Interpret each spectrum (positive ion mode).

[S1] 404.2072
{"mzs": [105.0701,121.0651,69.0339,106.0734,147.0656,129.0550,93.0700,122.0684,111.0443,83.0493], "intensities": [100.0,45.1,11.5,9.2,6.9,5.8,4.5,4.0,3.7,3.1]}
Ion C22H30NO6+, likely [M+NH4]+ of C22H26O6; structure open. Eluted at 324 s.
Peak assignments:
  69.0339 C4H5O+
  93.0700 C7H9+
  105.0701 C8H9+
  121.0651 C8H9O+
  129.0550 C6H9O3+
  147.0656 C6H11O4+
Chance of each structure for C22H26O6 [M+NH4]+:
  0.47 Cc1ccc(C2OC3COC(c4ccc(C)cc4)OC3C(C(O)CO)O2)cc1
  0.09 Cc1ccc(C2OCC(C(O)C(O)C3COC(c4ccc(C)cc4)O3)O2)cc1
  0.04 Cc1ccccc1C1OC2COC(c3ccccc3C)OC2C(C(O)CO)O1
  0.03 Cc1ccc(C2OCC(C3OC(c4ccc(C)cc4)OC3C(O)CO)O2)cc1
  0.37 none of these

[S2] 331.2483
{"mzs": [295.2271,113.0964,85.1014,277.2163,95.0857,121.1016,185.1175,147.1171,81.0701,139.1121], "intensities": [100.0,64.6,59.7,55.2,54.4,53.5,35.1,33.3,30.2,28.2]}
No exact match. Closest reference: FA 18:1;O2 ([M+H]+ 315.2530), shifted by +15.9949 (+O). 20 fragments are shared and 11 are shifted. Ion C18H35O5+, neutral C18H34O5. Treat the relationship as a lead only. Eluted at 325 s.
Peak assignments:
  81.0701 C6H9+
  85.1014 C6H13+
  95.0857 C7H11+
  113.0964 C7H13O+
  121.1016 C9H13+
  139.1121 C9H15O+ loss of C9H20O4
  147.1171 C11H15+ loss of C7H20O5
  277.2163 C18H29O2+ loss of 3 H2O
  295.2271 C18H31O3+ loss of 2 H2O

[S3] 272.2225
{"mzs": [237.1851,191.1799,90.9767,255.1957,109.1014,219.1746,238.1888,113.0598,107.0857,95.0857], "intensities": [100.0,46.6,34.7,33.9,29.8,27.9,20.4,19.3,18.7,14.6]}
Ion C15H30NO3+, likely [M+NH4]+ of C15H26O3; structure open. Eluted at 340 s.
Peak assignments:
  95.0857 C7H11+ loss of C8H19NO3
  107.0857 C8H11+ loss of C7H19NO3
  109.1014 C8H13+ loss of C7H17NO3
  113.0598 C6H9O2+ loss of C9H21NO
  191.1799 C14H23+ loss of CH7NO3
  219.1746 C15H23O+ loss of 2 H2O + NH3
  237.1851 C15H25O2+ loss of H2O + NH3
  255.1957 C15H27O3+ loss of NH3

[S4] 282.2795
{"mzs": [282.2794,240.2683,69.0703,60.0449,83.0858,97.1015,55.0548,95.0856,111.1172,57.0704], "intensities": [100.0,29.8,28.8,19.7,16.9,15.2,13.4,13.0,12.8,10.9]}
Ion formula C18H36NO+; adduct and structure open. Eluted at 350 s.
Peak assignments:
  55.0548 C4H7+
  57.0704 C4H9+
  60.0449 C2H6NO+
  69.0703 C5H9+
  83.0858 C6H11+ loss of C12H25NO
  95.0856 C7H11+ loss of C11H25NO
  97.1015 C7H13+ loss of C11H23NO
  111.1172 C8H15+ loss of C10H21NO
  240.2683 C16H34N+ loss of C2H2O
  282.2794 C18H36NO+ precursor
Chance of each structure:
  0.14 N-[(2S,3R)-3-hydroxyhexadecan-2-yl]acetamide, CCCCCCCCCCCCCC(O)C(C)NC(C)=O as [M+H-H2O]+
  0.11 N-[(E)-hexadec-2-enyl]acetamide, CCCCCCCCCCCCCC=CCNC(C)=O as [M+H]+
  0.75 none of these

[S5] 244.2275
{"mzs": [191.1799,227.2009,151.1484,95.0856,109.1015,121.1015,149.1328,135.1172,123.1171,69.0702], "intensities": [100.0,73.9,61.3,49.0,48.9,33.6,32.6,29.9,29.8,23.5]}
Ion formula C14H30NO2+; adduct and structure open. Eluted at 357 s.
Peak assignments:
  69.0702 C5H9+ loss of C9H21NO2
  95.0856 C7H11+ loss of C7H19NO2
  109.1015 C8H13+ loss of C6H17NO2
  121.1015 C9H13+ loss of C5H17NO2
  123.1171 C9H15+ loss of C5H15NO2
  149.1328 C11H17+ loss of C3H13NO2
  151.1484 C11H19+ loss of C3H11NO2
  191.1799 C14H23+ loss of 2 H2O + NH3
  227.2009 C14H27O2+ loss of NH3

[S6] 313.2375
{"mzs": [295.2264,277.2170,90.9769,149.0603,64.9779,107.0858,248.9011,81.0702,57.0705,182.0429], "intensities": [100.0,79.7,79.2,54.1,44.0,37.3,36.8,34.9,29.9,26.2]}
Ion formula C18H33O4+; adduct and structure open. Eluted at 367 s.
Peak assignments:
  57.0705 C4H9+
  81.0702 C6H9+
  107.0858 C8H11+
  149.0603 C9H9O2+ loss of C9H24O2
  277.2170 C18H29O2+ loss of 2 H2O
  295.2264 C18H31O3+ loss of H2O

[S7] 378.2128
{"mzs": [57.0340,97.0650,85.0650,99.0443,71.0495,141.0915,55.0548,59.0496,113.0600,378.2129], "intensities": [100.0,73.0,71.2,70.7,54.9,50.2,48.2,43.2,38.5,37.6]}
Ion formula C17H32NO8+; adduct and structure open. Eluted at 367 s.
Peak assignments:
  55.0548 C4H7+
  57.0340 C3H5O+
  59.0496 C3H7O+
  71.0495 C4H7O+
  85.0650 C5H9O+
  97.0650 C6H9O+
  99.0443 C5H7O2+
  113.0600 C6H9O2+
  141.0915 C8H13O2+
  378.2129 C17H32NO8+ precursor
Chance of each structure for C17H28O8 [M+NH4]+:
  0.23 C(OCC(COCC1CO1)(COCC1CO1)COCC1CO1)C1CO1
  0.77 none of these

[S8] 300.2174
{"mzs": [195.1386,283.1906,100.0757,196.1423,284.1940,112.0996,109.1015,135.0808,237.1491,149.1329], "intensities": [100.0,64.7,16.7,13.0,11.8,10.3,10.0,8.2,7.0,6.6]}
Ion formula C16H30NO4+; adduct and structure open. Eluted at 378 s.
Peak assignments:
  109.1015 C8H13+ loss of C8H17NO4
  135.0808 C9H11O+ loss of C7H19NO3
  149.1329 C11H17+ loss of C5H13NO4
  195.1386 C12H19O2+ loss of C4H11NO2
  237.1491 C14H21O3+ loss of C2H9NO
  283.1906 C16H27O4+ loss of NH3

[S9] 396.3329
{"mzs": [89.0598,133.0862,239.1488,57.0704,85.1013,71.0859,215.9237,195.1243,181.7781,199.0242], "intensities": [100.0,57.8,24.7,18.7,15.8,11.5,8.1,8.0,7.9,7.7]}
Ion C20H46NO6+, likely [M+NH4]+ of C20H42O6; structure open. Eluted at 383 s.
Peak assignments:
  57.0704 C4H9+
  71.0859 C5H11+
  85.1013 C6H13+
  89.0598 C4H9O2+
  133.0862 C6H13O3+
  239.1488 C10H23O6+ loss of C10H23N
Chance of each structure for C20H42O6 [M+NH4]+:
  0.14 2-[2-[2-[2-(2-decoxyethoxy)ethoxy]ethoxy]ethoxy]ethanol, CCCCCCCCCCOCCOCCOCCOCCOCCO
  0.13 CCCCCCCCC(C)OCCOCCOCCOCCOCCO
  0.04 CCCCCCC(C)CCOCCOCCOCCOCCOCCO
  0.03 CCCCCCCC(CC)OCCOCCOCCOCCOCCO
  0.66 none of these

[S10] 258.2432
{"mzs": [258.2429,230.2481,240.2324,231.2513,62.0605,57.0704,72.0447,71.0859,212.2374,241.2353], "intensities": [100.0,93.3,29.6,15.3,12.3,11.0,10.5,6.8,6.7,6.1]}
Ion C15H32NO2+, likely [M+H]+ of C15H31NO2; structure open. Class: Carboxylic acids and derivatives. Eluted at 387 s.
Peak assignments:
  57.0704 C4H9+
  62.0605 C2H8NO+ loss of C13H24O
  71.0859 C5H11+ loss of C10H21NO2
  72.0447 C3H6NO+ loss of C12H26O
  212.2374 C14H30N+ loss of CH2O2
  230.2481 C14H32NO+ loss of CO
  240.2324 C15H30NO+ loss of H2O
  258.2429 C15H32NO2+ precursor
Chance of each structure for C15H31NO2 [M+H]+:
  0.20 CCCCCCCCCCCCN(C=O)CCO (in silico)
  0.80 none of these

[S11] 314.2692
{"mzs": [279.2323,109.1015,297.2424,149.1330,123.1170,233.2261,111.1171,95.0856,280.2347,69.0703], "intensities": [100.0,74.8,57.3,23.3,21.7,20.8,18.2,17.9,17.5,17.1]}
Ion formula C18H36NO3+; adduct and structure open. Eluted at 388 s.
Peak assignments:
  69.0703 C5H9+
  95.0856 C7H11+
  109.1015 C8H13+
  111.1171 C8H15+
  123.1170 C9H15+ loss of C9H21NO3
  149.1330 C11H17+ loss of C7H19NO3
  233.2261 C17H29+ loss of CH7NO3
  279.2323 C18H31O2+ loss of H2O + NH3
  297.2424 C18H33O3+ loss of NH3

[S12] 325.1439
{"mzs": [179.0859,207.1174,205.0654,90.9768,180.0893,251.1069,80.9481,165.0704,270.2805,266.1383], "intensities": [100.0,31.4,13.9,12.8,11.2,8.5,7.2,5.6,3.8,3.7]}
Ion C20H21O4+, likely [M+H]+ of C20H20O4; structure open. Eluted at 389 s.
Peak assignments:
  165.0704 C13H9+ loss of C7H12O4
  179.0859 C14H11+ loss of C6H10O4
  205.0654 C15H9O+ loss of C5H12O3
  207.1174 C16H15+ loss of C4H6O4
  251.1069 C17H15O2+ loss of C3H6O2
Chance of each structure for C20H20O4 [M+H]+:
  0.30 ethyl 9-(2-ethoxy-2-oxoethyl)fluorene-9-carboxylate, CCOC(=O)CC1(C(=O)OCC)c2ccccc2-c2ccccc21
  0.08 CCOC(=O)C1(C(=O)OCC)Cc2ccccc2-c2ccccc21 (in silico)
  0.07 diethyl 2-(9H-fluoren-9-yl)propanedioate, CCOC(=O)C(C(=O)OCC)C1c2ccccc2-c2ccccc21
  0.55 none of these

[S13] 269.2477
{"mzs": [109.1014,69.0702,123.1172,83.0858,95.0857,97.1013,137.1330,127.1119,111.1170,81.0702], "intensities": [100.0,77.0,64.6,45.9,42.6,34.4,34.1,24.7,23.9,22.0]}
Ion C17H33O2+, likely [M+H]+ of C17H32O2; structure open. Eluted at 407 s.
Peak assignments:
  69.0702 C5H9+
  81.0702 C6H9+ loss of C11H24O2
  83.0858 C6H11+ loss of C11H22O2
  95.0857 C7H11+ loss of C10H22O2
  97.1013 C7H13+ loss of C10H20O2
  109.1014 C8H13+ loss of C9H20O2
  111.1170 C8H15+ loss of C9H18O2
  123.1172 C9H15+ loss of C8H18O2
  127.1119 C8H15O+ loss of C9H18O
  137.1330 C10H17+ loss of C7H16O2
Chance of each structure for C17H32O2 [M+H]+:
  0.16 CC(O)CC1C(C)(O)CCC2C(C)(C)CCCC21C
  0.84 none of these

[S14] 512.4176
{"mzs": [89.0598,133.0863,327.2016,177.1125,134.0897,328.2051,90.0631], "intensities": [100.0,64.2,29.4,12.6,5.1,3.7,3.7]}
Ion C26H58NO8+, likely [M+NH4]+ of C26H54O8; structure open. Eluted at 414 s.
Peak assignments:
  89.0598 C4H9O2+
  133.0863 C6H13O3+
  177.1125 C8H17O4+
  327.2016 C14H31O8+ loss of C12H27N
Chance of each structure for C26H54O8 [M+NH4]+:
  0.30 Dodecylheptaglycol, CCCCCCCCCCCCOCCOCCOCCOCCOCCOCCOCCO
  0.05 CCCCCCCCCCC(C)OCCOCCOCCOCCOCCOCCOCCO (in silico)
  0.65 none of these

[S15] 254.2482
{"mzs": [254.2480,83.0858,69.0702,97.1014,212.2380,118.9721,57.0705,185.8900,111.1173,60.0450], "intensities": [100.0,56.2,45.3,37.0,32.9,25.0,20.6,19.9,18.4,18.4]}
Ion formula C16H32NO+; adduct and structure open. Eluted at 425 s.
Peak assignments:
  57.0705 C4H9+ loss of C12H23NO
  60.0450 C2H6NO+ loss of C14H26
  69.0702 C5H9+ loss of C11H23NO
  83.0858 C6H11+ loss of C10H21NO
  97.1014 C7H13+ loss of C9H19NO
  111.1173 C8H15+ loss of C8H17NO
  212.2380 C14H30N+ loss of C2H2O
  254.2480 C16H32NO+ precursor
Chance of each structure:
  0.13 N-[(Z)-tetradec-9-enyl]acetamide, CCCCC=CCCCCCCCCNC(C)=O as [M+H]+
  0.10 N-(3-hydroxytetradecan-2-yl)acetamide, CCCCCCCCCCCC(O)C(C)NC(C)=O as [M+H-H2O]+
  0.77 none of these

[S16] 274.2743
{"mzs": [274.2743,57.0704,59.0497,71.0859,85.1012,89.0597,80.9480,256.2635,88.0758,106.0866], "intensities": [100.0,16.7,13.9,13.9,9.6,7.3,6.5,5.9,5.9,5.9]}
Ion formula C16H36NO2+; adduct and structure open. Eluted at 428 s.
Peak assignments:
  57.0704 C4H9+
  59.0497 C3H7O+
  71.0859 C5H11+
  85.1012 C6H13+ loss of C10H23NO2
  88.0758 C4H10NO+ loss of C12H26O
  106.0866 C4H12NO2+ loss of C12H24
  256.2635 C16H34NO+ loss of H2O
  274.2743 C16H36NO2+ precursor

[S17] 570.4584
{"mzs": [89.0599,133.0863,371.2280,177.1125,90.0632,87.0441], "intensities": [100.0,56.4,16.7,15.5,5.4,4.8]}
Ion C29H64NO9+, likely [M+NH4]+ of C29H60O9; structure open. Eluted at 431 s.
Peak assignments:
  87.0441 C4H7O2+
  89.0599 C4H9O2+
  133.0863 C6H13O3+
  177.1125 C8H17O4+
  371.2280 C16H35O9+ loss of C13H29N
Chance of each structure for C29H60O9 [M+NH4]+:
  0.26 CCCCCCCCCCCC(C)OCCOCCOCCOCCOCCOCCOCCOCCO
  0.14 CCCCCCCCCCCCCOCCOCCOCCOCCOCCOCCOCCOCCO
  0.04 CCCCCCCCCCC(CC)OCCOCCOCCOCCOCCOCCOCCOCCO (in silico)
  0.03 CCCCCCC(CCCCCC)OCCOCCOCCOCCOCCOCCOCCOCCO (in silico)
  0.53 none of these

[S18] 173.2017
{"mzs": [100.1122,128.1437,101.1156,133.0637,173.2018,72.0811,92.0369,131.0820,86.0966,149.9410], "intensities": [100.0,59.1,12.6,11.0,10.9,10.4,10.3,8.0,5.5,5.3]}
Ion C10H25N2+, likely [M+H]+ of C10H24N2; structure open. Class: Organonitrogen compounds. Eluted at 432 s.
Peak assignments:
  72.0811 C4H10N+ loss of C6H15N
  86.0966 C5H12N+ loss of C5H13N
  100.1122 C6H14N+ loss of C4H11N
  128.1437 C8H18N+ loss of C2H7N
  173.2018 C10H25N2+ precursor

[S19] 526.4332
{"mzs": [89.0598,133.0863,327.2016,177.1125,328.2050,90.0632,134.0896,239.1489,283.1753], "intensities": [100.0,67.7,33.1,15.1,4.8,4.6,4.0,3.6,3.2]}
Ion C27H60NO8+, likely [M+NH4]+ of C27H56O8; structure open. Class: Organooxygen compounds. Eluted at 433 s.
Peak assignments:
  327.2016 C14H31O8+ loss of C13H29N
Chance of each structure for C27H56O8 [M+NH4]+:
  0.19 CCCCCCCCCCCCCOCCOCCOCCOCCOCCOCCOCCO
  0.10 CCCCCCCCCCCC(C)OCCOCCOCCOCCOCCOCCOCCO (in silico)
  0.71 none of these

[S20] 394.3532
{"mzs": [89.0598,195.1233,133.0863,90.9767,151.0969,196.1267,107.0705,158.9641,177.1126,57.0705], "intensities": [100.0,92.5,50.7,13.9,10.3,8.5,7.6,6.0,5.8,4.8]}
Ion C21H48NO5+, likely [M+NH4]+ of C21H44O5; structure open. Class: Organooxygen compounds. Eluted at 447 s.
Peak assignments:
  57.0705 C4H9+
  107.0705 C4H11O3+
  151.0969 C6H15O4+
  195.1233 C8H19O5+ loss of C13H29N
Chance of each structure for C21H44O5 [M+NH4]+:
  0.13 2-[2-[2-(2-tridecoxyethoxy)ethoxy]ethoxy]ethanol, CCCCCCCCCCCCCOCCOCCOCCOCCO
  0.06 2-[2-[2-(2-tridecan-7-yloxyethoxy)ethoxy]ethoxy]ethanol, CCCCCCC(CCCCCC)OCCOCCOCCOCCO
  0.04 CCCCCCCCCCCC(C)OCCOCCOCCOCCO (in silico)
  0.77 none of these

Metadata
Organism: Rattus norvegicus
Acquired on: Q Exactive
Sex: female
Title: Nicotine Feeding Response Metabolomics
